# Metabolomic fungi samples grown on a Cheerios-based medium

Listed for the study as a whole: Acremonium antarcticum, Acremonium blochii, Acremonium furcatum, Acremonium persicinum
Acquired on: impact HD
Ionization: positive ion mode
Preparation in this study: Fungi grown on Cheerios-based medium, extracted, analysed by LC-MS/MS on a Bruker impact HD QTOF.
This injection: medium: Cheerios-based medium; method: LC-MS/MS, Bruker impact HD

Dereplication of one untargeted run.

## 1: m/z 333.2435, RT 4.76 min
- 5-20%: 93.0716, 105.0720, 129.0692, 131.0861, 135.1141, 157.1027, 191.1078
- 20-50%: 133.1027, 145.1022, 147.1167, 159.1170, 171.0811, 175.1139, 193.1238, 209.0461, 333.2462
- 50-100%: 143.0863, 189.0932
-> Ion formula C21H33O3+; adduct and structure open.
Peak formulas, by exact mass: 93.0716 C7H9+; 131.0861 C10H11+; 133.1027 C10H13+; 143.0863 C11H11+; 145.1022 C11H13+; 157.1027 C12H13+; 159.1170 C12H15+; 171.0811 C12H11O+; 175.1139 C12H15O+; 189.0932 C12H13O2+; 191.1078 C12H15O2+; 193.1238 C12H17O2+; 333.2462 C21H33O3+ (precursor)

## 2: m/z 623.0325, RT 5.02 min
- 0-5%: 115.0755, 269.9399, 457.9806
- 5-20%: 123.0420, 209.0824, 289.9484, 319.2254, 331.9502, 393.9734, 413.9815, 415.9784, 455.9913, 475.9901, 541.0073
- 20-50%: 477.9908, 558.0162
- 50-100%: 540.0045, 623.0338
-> Unknown.

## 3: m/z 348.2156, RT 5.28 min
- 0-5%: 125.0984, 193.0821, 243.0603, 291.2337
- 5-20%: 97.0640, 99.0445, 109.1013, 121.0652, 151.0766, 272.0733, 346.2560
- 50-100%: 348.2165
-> C18H31NNaO4+; most likely C18H31NO4 as [M+Na]+. No structure assigned. This ion alone may not settle the call.
Peak formulas, by exact mass: 97.0640 C4H10NaO+; 99.0445 C5H7O2+; 109.1013 C8H13+; 121.0652 C8H9O+; 151.0766 C9H11O2+; 348.2165 C18H31NNaO4+ (precursor)

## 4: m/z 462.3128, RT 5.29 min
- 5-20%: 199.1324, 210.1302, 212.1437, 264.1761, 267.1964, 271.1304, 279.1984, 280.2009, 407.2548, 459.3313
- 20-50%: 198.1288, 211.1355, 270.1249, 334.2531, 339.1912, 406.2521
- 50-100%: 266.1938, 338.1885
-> Putatively echinulin (C29H39N3O2, [M+H]+): CC(C)=CCc1cc(CC=C(C)C)cc2c(CC3NC(=O)C(C)NC3=O)c(C(C)(C)C=C)[nH]c12 No standard was run, so an isomer is possible. Belongs to Carboxylic acids and derivatives.
Peak formulas, by exact mass: 198.1288 C14H16N+; 210.1302 C15H16N+; 212.1437 C15H18N+; 264.1761 C19H22N+; 266.1938 C19H24N+; 270.1249 C15H16N3O2+; 338.1885 C20H24N3O2+; 406.2521 C25H32N3O2+ (loss of C4H8)

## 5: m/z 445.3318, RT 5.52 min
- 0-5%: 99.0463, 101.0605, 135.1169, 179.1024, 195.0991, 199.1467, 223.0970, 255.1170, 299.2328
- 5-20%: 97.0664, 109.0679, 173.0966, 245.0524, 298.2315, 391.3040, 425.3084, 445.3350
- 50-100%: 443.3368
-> Unknown.

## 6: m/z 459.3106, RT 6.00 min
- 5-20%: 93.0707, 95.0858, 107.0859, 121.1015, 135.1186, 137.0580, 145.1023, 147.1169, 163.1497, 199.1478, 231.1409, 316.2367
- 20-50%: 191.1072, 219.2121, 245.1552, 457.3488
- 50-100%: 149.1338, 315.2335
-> C28H43O5+; most likely C28H42O5 as [M+H]+. No structure assigned. Class: Prenol lipids.
Peak formulas, by exact mass: 93.0707 C7H9+; 95.0858 C7H11+; 107.0859 C8H11+; 121.1015 C9H13+; 135.1186 C10H15+; 145.1023 C11H13+; 147.1169 C11H15+; 149.1338 C11H17+; 163.1497 C12H19+; 191.1072 C12H15O2+; 219.2121 C16H27+; 231.1409 C15H19O2+; 245.1552 C16H21O2+; 315.2335 C21H31O2+
Candidates for C28H42O5 [M+H]+, with the chance of each: Chaxine B, CC(C)C(C)C=CC(C)C1CCC2C(=CC(=O)OC3(C)CCC(O)CC3=O)C(=O)CCC21C: 41%; CC(C)C(C)C=CC(C)C1CCC2C(=CC(=O)OC3CCC(C)(O)C(=O)C3)C(=O)CCC21C: 16%; not listed: 43%
